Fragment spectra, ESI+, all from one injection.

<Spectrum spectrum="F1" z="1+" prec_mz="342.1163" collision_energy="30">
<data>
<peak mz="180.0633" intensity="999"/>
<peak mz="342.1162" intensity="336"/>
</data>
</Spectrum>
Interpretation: Ion C13H21NNaO8+, likely [M+Na]+ of C13H21NO8; structure open. Likely class: Carboxylic acids and derivatives. Another ion of the same compound would help confirm this. RT 5.2 min.
Assigned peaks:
- m/z 342.1162 C13H21NNaO8+ precursor
- m/z 180.0633 C7H11NNaO3+

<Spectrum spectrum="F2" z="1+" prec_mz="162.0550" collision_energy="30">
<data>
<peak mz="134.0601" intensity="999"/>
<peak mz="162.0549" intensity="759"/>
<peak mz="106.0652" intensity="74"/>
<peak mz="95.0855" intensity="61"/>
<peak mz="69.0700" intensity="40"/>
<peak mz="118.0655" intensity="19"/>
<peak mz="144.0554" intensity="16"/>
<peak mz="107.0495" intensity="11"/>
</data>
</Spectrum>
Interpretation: Ion C9H8NO2+, likely [M+H]+ of C9H7NO2; structure open. RT 5.2 min.
Assigned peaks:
- m/z 162.0549 C9H8NO2+ precursor
- m/z 134.0601 C8H8NO+
- m/z 106.0652 C7H8N+
Chance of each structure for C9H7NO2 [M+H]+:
- 6-Amino-2H-chromen-2-one, Nc1ccc2oc(=O)ccc2c1: 0.12
- 2-oxo-1,3-dihydroindole-6-carbaldehyde, O=Cc1ccc2c(c1)NC(=O)C2: 0.04
- something else: 0.84

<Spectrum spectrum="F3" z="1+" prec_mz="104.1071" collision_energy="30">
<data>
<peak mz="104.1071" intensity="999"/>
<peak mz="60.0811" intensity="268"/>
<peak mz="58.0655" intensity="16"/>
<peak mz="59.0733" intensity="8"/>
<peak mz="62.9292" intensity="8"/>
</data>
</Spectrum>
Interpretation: [M]+ of C5H14NO: Choline, C[N+](C)(C)CCO. RT 5.2 min.
Assigned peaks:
- m/z 104.1071 C5H14NO+ precursor
- m/z 60.0811 C3H10N+ protonated trimethylamine
- m/z 58.0655 C3H8N+ dimethyliminium
Chance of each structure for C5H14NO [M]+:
- Choline, C[N+](C)(C)CCO: 0.93
- something else: 0.07

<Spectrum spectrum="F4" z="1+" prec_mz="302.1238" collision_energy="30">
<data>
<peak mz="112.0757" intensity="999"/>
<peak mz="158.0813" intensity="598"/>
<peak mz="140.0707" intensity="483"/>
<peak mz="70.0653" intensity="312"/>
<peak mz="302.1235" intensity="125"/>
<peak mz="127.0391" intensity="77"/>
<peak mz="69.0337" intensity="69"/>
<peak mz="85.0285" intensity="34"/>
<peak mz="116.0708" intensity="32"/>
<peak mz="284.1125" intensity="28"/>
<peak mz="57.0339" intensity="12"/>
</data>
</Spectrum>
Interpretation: The ion is C13H20NO7+. RT 5.2 min.
Assigned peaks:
- m/z 302.1235 C13H20NO7+ precursor
- m/z 158.0813 C7H12NO3+
- m/z 140.0707 C7H10NO2+
- m/z 127.0391 C6H7O3+
- m/z 112.0757 C6H10NO+
- m/z 70.0653 C4H8N+
- m/z 69.0337 C4H5O+

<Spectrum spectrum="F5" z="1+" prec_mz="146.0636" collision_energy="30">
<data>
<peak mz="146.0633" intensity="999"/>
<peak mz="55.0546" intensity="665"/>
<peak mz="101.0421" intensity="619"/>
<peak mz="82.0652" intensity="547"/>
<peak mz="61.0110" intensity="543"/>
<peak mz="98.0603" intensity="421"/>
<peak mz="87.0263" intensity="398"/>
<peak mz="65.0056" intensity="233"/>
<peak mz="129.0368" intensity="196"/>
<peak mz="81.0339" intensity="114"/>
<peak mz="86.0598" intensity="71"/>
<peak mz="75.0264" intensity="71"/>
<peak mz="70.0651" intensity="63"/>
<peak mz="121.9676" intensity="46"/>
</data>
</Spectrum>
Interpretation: The ion is C6H12NOS+. Likely class: Sulfoxides. RT 5.2 min.
Assigned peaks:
- m/z 146.0633 C6H12NOS+ precursor
- m/z 129.0368 C6H9OS+
- m/z 101.0421 C5H9S+
- m/z 98.0603 C5H8NO+
- m/z 87.0263 C4H7S+
- m/z 86.0598 C4H8NO+
- m/z 82.0652 C5H8N+
- m/z 81.0339 C5H5O+
- m/z 75.0264 C3H7S+
- m/z 70.0651 C4H8N+
- m/z 65.0056 CH5OS+
- m/z 61.0110 C2H5S+
- m/z 55.0546 C4H7+

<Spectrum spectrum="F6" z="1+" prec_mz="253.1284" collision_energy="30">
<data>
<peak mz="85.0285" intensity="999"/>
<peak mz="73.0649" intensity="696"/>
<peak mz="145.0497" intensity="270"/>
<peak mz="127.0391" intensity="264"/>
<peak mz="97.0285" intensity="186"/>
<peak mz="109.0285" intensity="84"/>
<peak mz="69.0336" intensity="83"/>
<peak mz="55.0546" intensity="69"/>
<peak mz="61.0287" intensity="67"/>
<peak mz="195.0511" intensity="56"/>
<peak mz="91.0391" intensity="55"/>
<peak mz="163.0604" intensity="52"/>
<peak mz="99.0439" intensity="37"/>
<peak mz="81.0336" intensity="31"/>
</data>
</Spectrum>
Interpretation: Ion C10H21O7+, likely [M+H]+ of C10H20O7; structure open. RT 5.2 min.
Assigned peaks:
- m/z 195.0511 C6H11O7+
- m/z 163.0604 C6H11O5+
- m/z 127.0391 C6H7O3+
- m/z 109.0285 C6H5O2+
- m/z 97.0285 C5H5O2+
- m/z 91.0391 C3H7O3+
- m/z 85.0285 C4H5O2+
- m/z 73.0649 C4H9O+
- m/z 69.0336 C4H5O+
- m/z 61.0287 C2H5O2+
- m/z 55.0546 C4H7+

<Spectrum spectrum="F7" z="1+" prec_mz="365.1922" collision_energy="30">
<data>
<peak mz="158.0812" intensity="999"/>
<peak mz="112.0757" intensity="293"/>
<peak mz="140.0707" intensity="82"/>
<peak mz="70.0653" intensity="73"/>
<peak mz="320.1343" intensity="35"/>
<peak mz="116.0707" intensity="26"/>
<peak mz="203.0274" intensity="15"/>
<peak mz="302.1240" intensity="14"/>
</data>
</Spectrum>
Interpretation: Tentative composition C15H29N2O8+. Likely class: Carboxylic acids and derivatives. RT 5.2 min.
Assigned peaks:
- m/z 158.0812 C7H12NO3+
- m/z 140.0707 C7H10NO2+
- m/z 112.0757 C6H10NO+
- m/z 70.0653 C4H8N+

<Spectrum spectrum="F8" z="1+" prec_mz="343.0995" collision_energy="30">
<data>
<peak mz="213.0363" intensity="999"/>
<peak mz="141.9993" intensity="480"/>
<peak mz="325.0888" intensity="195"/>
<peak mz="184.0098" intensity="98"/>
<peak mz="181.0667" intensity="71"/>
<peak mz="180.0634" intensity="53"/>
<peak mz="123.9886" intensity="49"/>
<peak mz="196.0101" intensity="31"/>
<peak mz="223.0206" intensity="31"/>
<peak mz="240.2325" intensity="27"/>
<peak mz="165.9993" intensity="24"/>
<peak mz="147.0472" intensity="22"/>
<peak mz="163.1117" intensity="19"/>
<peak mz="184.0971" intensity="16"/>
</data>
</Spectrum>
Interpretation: Ion C11H23N2O6S2+, likely [M+H]+ of C11H22N2O6S2; structure open. Likely class: Carboxylic acids and derivatives. RT 5.2 min.
Assigned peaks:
- m/z 325.0888 C11H21N2O5S2+
- m/z 213.0363 C5H13N2O3S2+
- m/z 184.0098 C4H10NO3S2+
- m/z 141.9993 C2H8NO2S2+
Chance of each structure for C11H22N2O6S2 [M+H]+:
- CC(C)(CO)C(O)C(=O)NCCC(=O)NCCS(=O)(O)=S (in silico): 0.22
- something else: 0.78

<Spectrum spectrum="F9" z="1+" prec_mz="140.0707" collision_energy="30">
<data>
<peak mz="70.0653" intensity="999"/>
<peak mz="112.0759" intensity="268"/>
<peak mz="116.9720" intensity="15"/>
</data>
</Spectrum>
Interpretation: The ion is C7H10NO2+. May be an in-source fragment. RT 5.2 min.
Assigned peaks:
- m/z 112.0759 C6H10NO+
- m/z 70.0653 C4H8N+

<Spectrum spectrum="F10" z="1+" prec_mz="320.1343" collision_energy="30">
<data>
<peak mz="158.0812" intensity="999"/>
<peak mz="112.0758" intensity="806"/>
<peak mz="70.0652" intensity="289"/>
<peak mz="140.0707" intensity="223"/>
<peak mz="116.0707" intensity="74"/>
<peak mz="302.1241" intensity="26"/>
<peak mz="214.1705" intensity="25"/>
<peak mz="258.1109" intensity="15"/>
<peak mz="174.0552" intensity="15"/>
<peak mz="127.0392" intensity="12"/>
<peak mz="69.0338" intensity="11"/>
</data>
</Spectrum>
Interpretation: The ion is C13H22NO8+. Likely class: Carboxylic acids and derivatives. RT 5.2 min.
Assigned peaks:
- m/z 158.0812 C7H12NO3+
- m/z 140.0707 C7H10NO2+
- m/z 116.0707 C5H10NO2+
- m/z 112.0758 C6H10NO+
- m/z 70.0652 C4H8N+

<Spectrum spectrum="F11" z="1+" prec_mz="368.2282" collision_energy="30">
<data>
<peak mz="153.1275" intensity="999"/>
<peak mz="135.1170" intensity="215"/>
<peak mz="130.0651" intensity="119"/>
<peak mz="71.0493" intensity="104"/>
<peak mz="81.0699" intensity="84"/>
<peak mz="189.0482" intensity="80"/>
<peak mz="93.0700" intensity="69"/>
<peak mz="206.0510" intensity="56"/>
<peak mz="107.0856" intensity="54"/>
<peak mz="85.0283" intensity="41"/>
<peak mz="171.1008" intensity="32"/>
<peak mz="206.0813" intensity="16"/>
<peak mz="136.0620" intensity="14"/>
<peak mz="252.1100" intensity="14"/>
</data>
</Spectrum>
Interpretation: Ion C16H34NO8+, likely [M+NH4]+ of C16H30O8; structure open. RT 5.2 min.
Assigned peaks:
- m/z 153.1275 C10H17O+
- m/z 135.1170 C10H15+
- m/z 107.0856 C8H11+
- m/z 93.0700 C7H9+
- m/z 85.0283 C4H5O2+
- m/z 81.0699 C6H9+
- m/z 71.0493 C4H7O+

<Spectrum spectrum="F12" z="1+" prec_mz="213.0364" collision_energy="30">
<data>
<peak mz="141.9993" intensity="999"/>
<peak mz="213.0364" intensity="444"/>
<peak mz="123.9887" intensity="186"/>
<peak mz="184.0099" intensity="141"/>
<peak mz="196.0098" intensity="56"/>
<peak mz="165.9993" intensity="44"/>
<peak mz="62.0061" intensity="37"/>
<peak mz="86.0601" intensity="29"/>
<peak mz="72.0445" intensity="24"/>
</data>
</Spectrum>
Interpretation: The ion is C5H13N2O3S2+. Likely class: Carboxylic acids and derivatives. RT 5.2 min.
Assigned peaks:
- m/z 213.0364 C5H13N2O3S2+ precursor
- m/z 196.0098 C5H10NO3S2+
- m/z 184.0099 C4H10NO3S2+
- m/z 165.9993 C4H8NO2S2+
- m/z 141.9993 C2H8NO2S2+
- m/z 123.9887 C2H6NOS2+

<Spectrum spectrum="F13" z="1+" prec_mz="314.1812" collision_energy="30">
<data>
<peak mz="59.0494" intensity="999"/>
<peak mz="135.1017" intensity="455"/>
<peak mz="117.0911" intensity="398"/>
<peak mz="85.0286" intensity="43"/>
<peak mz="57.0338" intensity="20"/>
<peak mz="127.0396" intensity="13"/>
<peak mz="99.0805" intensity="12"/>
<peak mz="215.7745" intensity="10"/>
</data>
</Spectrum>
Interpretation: Ion C12H28NO8+, likely [M+NH4]+ of C12H24O8; structure open. Likely class: Organooxygen compounds. RT 5.2 min.
Assigned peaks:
- m/z 135.1017 C6H15O3+
- m/z 117.0911 C6H13O2+
- m/z 85.0286 C4H5O2+
- m/z 59.0494 C3H7O+

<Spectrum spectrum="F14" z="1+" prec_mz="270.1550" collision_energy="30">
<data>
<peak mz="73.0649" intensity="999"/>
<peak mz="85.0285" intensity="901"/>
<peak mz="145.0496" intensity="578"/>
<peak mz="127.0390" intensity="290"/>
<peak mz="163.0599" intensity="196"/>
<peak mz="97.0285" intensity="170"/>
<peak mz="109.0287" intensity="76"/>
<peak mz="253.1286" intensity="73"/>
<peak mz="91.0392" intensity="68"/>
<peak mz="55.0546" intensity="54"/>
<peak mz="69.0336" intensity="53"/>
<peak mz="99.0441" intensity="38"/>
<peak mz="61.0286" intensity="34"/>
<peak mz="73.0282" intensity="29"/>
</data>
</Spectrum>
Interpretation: Ion C10H24NO7+, likely [M+NH4]+ of C10H20O7; structure open. RT 5.2 min.
Assigned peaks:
- m/z 253.1286 C10H21O7+
- m/z 145.0496 C6H9O4+
- m/z 127.0390 C6H7O3+
- m/z 109.0287 C6H5O2+
- m/z 97.0285 C5H5O2+
- m/z 91.0392 C3H7O3+
- m/z 85.0285 C4H5O2+
- m/z 73.0649 C4H9O+
- m/z 69.0336 C4H5O+
- m/z 55.0546 C4H7+
Chance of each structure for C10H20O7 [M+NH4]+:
- 2,3-Butanediol glucoside, CC(O)C(C)OC1OC(CO)C(O)C(O)C1O: 0.08
- 2-(3-hydroxybutoxy)-6-(hydroxymethyl)oxane-3,4,5-triol, CC(O)CCOC1OC(CO)C(O)C(O)C1O: 0.05
- something else: 0.87

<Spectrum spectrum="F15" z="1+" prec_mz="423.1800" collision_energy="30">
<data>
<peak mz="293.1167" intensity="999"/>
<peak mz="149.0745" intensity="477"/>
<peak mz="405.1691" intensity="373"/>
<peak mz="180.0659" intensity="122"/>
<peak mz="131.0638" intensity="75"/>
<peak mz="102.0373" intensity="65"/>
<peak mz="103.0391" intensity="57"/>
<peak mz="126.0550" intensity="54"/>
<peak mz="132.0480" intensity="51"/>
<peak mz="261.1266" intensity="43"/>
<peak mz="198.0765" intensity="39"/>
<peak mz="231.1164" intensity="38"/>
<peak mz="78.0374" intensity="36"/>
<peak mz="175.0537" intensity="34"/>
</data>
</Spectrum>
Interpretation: Ion C17H31N2O8S+, likely [M+H]+ of C17H30N2O8S; structure open. RT 5.2 min.
Assigned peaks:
- m/z 405.1691 C17H29N2O7S+
- m/z 293.1167 C11H21N2O5S+
- m/z 261.1266 C11H21N2O3S+
- m/z 180.0659 C9H10NO3+
- m/z 149.0745 C5H13N2OS+
- m/z 132.0480 C5H10NOS+
- m/z 131.0638 C5H11N2S+
- m/z 126.0550 C6H8NO2+
- m/z 103.0391 C4H7O3+
- m/z 102.0373 C4H8NS+
Chance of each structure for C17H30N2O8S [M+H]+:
- CC(C)(CO)C(O)C(=O)NCCC(=O)NCCSC(=O)CC(O)CCC(=O)O: 0.11
- CC(O)(CC(=O)O)CC(=O)SCCNC(=O)CCNC(=O)C(O)C(C)(C)CO (in silico): 0.05
- something else: 0.84

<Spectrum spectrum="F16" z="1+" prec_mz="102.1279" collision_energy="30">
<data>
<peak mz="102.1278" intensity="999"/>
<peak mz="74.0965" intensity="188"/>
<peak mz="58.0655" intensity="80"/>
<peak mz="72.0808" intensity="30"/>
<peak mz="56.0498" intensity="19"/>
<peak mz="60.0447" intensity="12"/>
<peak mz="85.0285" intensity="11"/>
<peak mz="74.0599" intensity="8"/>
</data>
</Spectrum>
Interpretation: Ion C6H16N+, likely [M+H]+ of C6H15N; structure open. Likely class: Organonitrogen compounds. RT 5.2 min.
Assigned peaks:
- m/z 102.1278 C6H16N+ precursor
- m/z 74.0965 C4H12N+
- m/z 72.0808 C4H10N+
- m/z 58.0655 C3H8N+
Chance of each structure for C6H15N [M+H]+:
- Triethylamine, CCN(CC)CC: 0.45
- something else: 0.55

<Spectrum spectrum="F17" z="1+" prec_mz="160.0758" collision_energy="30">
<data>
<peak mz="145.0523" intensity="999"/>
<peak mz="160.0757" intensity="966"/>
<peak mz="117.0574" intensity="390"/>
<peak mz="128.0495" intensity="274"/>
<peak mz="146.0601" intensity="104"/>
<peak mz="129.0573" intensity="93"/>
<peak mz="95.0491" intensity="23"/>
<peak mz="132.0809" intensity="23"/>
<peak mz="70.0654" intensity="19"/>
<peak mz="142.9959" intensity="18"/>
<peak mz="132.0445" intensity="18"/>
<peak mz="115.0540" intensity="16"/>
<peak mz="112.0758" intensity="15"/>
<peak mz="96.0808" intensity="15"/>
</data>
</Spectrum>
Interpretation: The ion is C10H10NO+. May be an in-source fragment. RT 5.2 min.
Assigned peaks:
- m/z 160.0757 C10H10NO+ precursor
- m/z 146.0601 C9H8NO+
- m/z 145.0523 C9H7NO+•
- m/z 128.0495 C9H6N+
- m/z 117.0574 C8H7N+•

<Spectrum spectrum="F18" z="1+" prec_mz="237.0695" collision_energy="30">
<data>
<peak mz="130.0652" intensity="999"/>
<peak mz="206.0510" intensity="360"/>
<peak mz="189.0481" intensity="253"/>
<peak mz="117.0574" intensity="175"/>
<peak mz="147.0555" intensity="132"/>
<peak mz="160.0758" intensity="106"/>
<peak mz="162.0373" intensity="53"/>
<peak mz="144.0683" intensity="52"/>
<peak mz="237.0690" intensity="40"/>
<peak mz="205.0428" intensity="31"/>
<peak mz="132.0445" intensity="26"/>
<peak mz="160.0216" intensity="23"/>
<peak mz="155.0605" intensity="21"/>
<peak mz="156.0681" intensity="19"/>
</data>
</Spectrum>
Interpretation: The ion is C11H13N2O2S+. Likely class: Indoles and derivatives. RT 5.2 min.
Assigned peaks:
- m/z 237.0690 C11H13N2O2S+ precursor
- m/z 206.0510 C10H10N2OS+•
- m/z 189.0481 C10H9N2S+
- m/z 162.0373 C9H8NS+
- m/z 160.0758 C10H10NO+
- m/z 147.0555 C8H7N2O+
- m/z 130.0652 C9H8N+
- m/z 117.0574 C8H7N+•

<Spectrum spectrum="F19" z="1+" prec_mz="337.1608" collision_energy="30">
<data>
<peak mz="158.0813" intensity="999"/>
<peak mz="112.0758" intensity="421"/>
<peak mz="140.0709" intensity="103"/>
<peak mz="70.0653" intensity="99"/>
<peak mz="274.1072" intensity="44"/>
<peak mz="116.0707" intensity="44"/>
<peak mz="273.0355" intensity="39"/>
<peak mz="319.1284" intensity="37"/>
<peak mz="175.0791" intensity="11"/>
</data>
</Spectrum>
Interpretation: The ion is C13H25N2O8+. RT 5.2 min.
Assigned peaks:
- m/z 158.0813 C7H12NO3+
- m/z 140.0709 C7H10NO2+
- m/z 116.0707 C5H10NO2+
- m/z 112.0758 C6H10NO+
- m/z 70.0653 C4H8N+

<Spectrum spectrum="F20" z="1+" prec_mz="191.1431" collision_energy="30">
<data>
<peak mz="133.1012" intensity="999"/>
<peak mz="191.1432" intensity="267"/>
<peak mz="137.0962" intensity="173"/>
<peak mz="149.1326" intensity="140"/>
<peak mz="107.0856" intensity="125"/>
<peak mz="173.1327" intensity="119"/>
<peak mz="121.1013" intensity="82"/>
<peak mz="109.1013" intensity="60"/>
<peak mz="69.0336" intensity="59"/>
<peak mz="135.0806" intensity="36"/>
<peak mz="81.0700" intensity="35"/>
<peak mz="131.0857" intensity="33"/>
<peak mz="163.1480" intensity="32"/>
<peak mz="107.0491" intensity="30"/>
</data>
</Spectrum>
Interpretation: The ion is C13H19O+. RT 5.2 min.
Assigned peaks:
- m/z 191.1432 C13H19O+ precursor
- m/z 173.1327 C13H17+
- m/z 149.1326 C11H17+
- m/z 137.0962 C9H13O+
- m/z 133.1012 C10H13+
- m/z 121.1013 C9H13+
- m/z 109.1013 C8H13+
- m/z 107.0856 C8H11+
- m/z 69.0336 C4H5O+

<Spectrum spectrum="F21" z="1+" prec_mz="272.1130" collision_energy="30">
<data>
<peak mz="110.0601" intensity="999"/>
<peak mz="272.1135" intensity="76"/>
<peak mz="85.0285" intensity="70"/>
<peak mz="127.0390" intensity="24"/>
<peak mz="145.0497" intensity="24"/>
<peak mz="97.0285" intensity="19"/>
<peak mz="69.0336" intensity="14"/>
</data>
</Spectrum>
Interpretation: Ion C12H18NO6+, likely [M+H]+ of C12H17NO6; structure open. RT 5.2 min.
Assigned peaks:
- m/z 272.1135 C12H18NO6+ precursor
- m/z 110.0601 C6H8NO+
- m/z 85.0285 C4H5O2+
Chance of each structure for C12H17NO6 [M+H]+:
- P-aminophenyl-alpha-galactopyranoside, Nc1ccc(OC2OC(CO)C(O)C(O)C2O)cc1: 0.13
- something else: 0.87

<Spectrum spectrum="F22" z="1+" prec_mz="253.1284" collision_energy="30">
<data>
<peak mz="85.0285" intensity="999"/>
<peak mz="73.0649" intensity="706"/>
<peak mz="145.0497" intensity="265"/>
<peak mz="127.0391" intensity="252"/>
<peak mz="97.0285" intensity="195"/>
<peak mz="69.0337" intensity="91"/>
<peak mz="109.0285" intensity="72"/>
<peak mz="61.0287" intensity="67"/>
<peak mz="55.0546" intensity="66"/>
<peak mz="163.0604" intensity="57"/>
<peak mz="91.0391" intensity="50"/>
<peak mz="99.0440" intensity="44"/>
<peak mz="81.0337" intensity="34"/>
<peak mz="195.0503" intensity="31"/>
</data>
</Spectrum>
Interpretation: Ion C10H21O7+, likely [M+H]+ of C10H20O7; structure open. RT 5.2 min.
Assigned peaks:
- m/z 163.0604 C6H11O5+
- m/z 127.0391 C6H7O3+
- m/z 109.0285 C6H5O2+
- m/z 99.0440 C5H7O2+
- m/z 97.0285 C5H5O2+
- m/z 91.0391 C3H7O3+
- m/z 85.0285 C4H5O2+
- m/z 73.0649 C4H9O+
- m/z 69.0337 C4H5O+
- m/z 61.0287 C2H5O2+
- m/z 55.0546 C4H7+

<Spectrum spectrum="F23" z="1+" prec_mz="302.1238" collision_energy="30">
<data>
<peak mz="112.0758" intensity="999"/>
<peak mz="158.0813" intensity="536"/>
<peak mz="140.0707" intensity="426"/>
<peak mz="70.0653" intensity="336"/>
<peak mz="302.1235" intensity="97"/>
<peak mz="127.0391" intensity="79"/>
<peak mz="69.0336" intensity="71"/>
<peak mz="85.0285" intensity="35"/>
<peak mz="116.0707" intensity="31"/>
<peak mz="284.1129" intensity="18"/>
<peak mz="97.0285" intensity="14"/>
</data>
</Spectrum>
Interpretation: The ion is C13H20NO7+. RT 5.2 min.
Assigned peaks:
- m/z 302.1235 C13H20NO7+ precursor
- m/z 158.0813 C7H12NO3+
- m/z 140.0707 C7H10NO2+
- m/z 127.0391 C6H7O3+
- m/z 112.0758 C6H10NO+
- m/z 70.0653 C4H8N+
- m/z 69.0336 C4H5O+

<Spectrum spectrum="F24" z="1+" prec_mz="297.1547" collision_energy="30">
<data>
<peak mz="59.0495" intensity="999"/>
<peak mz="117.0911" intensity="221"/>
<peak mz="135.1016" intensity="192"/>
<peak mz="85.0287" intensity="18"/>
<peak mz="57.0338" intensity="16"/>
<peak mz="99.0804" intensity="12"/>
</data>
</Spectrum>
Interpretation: Ion C12H25O8+, likely [M+H]+ of C12H24O8; structure open. Likely class: Organooxygen compounds. RT 5.2 min.
Assigned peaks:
- m/z 135.1016 C6H15O3+
- m/z 117.0911 C6H13O2+
- m/z 59.0495 C3H7O+

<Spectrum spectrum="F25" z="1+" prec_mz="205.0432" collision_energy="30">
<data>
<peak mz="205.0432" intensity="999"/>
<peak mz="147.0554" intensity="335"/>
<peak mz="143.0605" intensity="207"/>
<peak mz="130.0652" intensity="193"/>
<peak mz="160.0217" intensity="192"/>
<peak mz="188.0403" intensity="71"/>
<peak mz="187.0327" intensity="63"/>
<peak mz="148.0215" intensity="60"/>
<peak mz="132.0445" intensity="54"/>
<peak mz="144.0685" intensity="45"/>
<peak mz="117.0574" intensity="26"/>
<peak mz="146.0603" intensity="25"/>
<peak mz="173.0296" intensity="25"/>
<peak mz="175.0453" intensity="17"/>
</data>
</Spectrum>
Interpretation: The ion is C10H9N2OS+. RT 5.2 min.
Assigned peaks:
- m/z 205.0432 C10H9N2OS+ precursor
- m/z 188.0403 C10H8N2S+•
- m/z 187.0327 C10H7N2S+
- m/z 160.0217 C9H6NS+
- m/z 148.0215 C8H6NS+
- m/z 147.0554 C8H7N2O+
- m/z 146.0603 C9H8NO+
- m/z 144.0685 C9H8N2+•
- m/z 143.0605 C9H7N2+
- m/z 132.0445 C8H6NO+
- m/z 130.0652 C9H8N+

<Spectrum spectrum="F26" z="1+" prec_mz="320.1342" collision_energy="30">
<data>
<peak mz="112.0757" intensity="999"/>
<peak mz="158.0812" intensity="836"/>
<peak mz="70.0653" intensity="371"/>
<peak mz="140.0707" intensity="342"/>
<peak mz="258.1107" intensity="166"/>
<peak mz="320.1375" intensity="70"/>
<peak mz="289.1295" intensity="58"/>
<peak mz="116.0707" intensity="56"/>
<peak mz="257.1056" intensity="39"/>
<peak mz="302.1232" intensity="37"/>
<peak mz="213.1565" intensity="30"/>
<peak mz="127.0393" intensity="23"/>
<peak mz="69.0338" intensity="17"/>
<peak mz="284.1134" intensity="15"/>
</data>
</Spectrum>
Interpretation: The ion is C13H22NO8+. Likely class: Carboxylic acids and derivatives. RT 5.2 min.
Assigned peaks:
- m/z 320.1375 C13H22NO8+ precursor
- m/z 258.1107 C12H18O6+•
- m/z 158.0812 C7H12NO3+
- m/z 140.0707 C7H10NO2+
- m/z 116.0707 C5H10NO2+
- m/z 112.0757 C6H10NO+
- m/z 70.0653 C4H8N+

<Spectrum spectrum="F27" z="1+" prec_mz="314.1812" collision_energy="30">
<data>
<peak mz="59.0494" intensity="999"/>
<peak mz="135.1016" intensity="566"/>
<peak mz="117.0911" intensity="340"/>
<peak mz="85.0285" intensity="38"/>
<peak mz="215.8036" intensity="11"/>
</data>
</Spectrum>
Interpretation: Ion C12H28NO8+, likely [M+NH4]+ of C12H24O8; structure open. Likely class: Organooxygen compounds. RT 5.3 min.
Assigned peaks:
- m/z 135.1016 C6H15O3+
- m/z 117.0911 C6H13O2+
- m/z 59.0494 C3H7O+

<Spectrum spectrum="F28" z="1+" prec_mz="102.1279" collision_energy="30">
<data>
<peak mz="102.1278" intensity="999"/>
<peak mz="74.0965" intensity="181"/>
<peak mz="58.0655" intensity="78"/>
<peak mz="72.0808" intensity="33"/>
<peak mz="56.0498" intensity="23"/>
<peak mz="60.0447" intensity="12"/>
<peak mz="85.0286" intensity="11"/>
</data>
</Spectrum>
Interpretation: Ion C6H16N+, likely [M+H]+ of C6H15N; structure open. RT 5.3 min.
Assigned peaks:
- m/z 102.1278 C6H16N+ precursor
- m/z 74.0965 C4H12N+
- m/z 72.0808 C4H10N+
- m/z 58.0655 C3H8N+
Chance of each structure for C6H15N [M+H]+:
- Triethylamine, CCN(CC)CC: 0.57
- something else: 0.43

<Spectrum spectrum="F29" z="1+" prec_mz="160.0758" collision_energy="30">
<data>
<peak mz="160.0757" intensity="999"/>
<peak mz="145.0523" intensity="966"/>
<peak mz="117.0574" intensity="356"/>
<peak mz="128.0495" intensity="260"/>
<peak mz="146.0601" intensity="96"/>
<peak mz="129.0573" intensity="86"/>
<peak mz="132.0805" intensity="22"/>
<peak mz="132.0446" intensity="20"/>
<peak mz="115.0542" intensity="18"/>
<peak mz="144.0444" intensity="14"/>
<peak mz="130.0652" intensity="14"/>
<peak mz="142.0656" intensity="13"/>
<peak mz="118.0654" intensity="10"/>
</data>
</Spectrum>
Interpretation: The ion is C10H10NO+. May be an in-source fragment. RT 5.3 min.
Assigned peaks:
- m/z 160.0757 C10H10NO+ precursor
- m/z 146.0601 C9H8NO+
- m/z 145.0523 C9H7NO+•
- m/z 128.0495 C9H6N+
- m/z 117.0574 C8H7N+•

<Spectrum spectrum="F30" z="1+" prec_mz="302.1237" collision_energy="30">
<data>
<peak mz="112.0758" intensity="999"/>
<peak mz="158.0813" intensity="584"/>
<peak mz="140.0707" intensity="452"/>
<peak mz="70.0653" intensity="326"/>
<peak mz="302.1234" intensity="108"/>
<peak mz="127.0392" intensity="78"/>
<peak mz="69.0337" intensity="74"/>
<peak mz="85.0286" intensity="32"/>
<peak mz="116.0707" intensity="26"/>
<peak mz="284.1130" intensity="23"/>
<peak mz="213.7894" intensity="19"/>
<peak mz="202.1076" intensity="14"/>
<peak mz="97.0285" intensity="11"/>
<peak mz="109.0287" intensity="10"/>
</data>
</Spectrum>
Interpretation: The ion is C13H20NO7+. RT 5.3 min.
Assigned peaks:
- m/z 302.1234 C13H20NO7+ precursor
- m/z 158.0813 C7H12NO3+
- m/z 140.0707 C7H10NO2+
- m/z 127.0392 C6H7O3+
- m/z 112.0758 C6H10NO+
- m/z 70.0653 C4H8N+
- m/z 69.0337 C4H5O+

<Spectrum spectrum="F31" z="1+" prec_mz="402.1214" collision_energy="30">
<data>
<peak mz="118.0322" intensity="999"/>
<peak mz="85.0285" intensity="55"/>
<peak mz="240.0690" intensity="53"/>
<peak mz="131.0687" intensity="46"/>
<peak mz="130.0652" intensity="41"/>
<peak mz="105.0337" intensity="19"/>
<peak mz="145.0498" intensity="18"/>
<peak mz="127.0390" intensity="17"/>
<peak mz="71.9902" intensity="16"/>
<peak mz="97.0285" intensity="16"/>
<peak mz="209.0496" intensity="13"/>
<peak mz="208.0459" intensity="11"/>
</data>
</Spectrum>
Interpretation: Ion C17H24NO8S+, likely [M+H]+ of C17H23NO8S; structure open. RT 5.3 min.
Assigned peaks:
- m/z 240.0690 C11H14NO3S+
- m/z 130.0652 C9H8N+
- m/z 118.0322 C4H8NOS+
- m/z 85.0285 C4H5O2+
Chance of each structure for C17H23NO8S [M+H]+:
- O=C(OCCCC(=NO)SC1OC(CO)C(O)C(O)C1O)c1ccccc1 (in silico): 0.17
- something else: 0.83

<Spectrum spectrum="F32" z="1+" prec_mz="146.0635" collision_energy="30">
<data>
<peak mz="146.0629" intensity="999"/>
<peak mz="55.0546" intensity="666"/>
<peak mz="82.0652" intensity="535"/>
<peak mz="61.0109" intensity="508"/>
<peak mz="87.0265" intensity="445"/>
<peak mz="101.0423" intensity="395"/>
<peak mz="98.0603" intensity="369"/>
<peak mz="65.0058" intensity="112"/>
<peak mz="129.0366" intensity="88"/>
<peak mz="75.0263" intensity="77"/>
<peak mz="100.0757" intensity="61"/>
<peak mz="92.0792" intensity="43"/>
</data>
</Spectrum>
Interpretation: The ion is C6H12NOS+. Likely class: Sulfoxides. RT 5.3 min.
Assigned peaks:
- m/z 146.0629 C6H12NOS+ precursor
- m/z 129.0366 C6H9OS+
- m/z 101.0423 C5H9S+
- m/z 100.0757 C5H10NO+
- m/z 98.0603 C5H8NO+
- m/z 87.0265 C4H7S+
- m/z 82.0652 C5H8N+
- m/z 75.0263 C3H7S+
- m/z 65.0058 CH5OS+
- m/z 61.0109 C2H5S+
- m/z 55.0546 C4H7+

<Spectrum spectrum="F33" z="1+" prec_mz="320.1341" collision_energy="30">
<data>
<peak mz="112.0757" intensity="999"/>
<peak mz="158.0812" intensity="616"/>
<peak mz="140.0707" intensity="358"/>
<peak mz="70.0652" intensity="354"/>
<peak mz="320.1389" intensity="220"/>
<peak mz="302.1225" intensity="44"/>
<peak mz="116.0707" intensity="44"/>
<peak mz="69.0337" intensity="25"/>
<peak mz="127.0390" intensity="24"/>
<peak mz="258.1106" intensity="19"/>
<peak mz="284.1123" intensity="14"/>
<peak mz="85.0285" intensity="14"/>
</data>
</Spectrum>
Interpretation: The ion is C13H22NO8+. RT 5.3 min.
Assigned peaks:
- m/z 158.0812 C7H12NO3+
- m/z 140.0707 C7H10NO2+
- m/z 116.0707 C5H10NO2+
- m/z 112.0757 C6H10NO+
- m/z 70.0652 C4H8N+

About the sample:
Organism or sample type: Arabidopsis thaliana
MS platform: Thermo Q Exactive HF hybrid Orbitrap
Method: HILIC amide, positive mode
Material: plant tissue
Title: Arabidopsis Nit1 knockout metabolomics
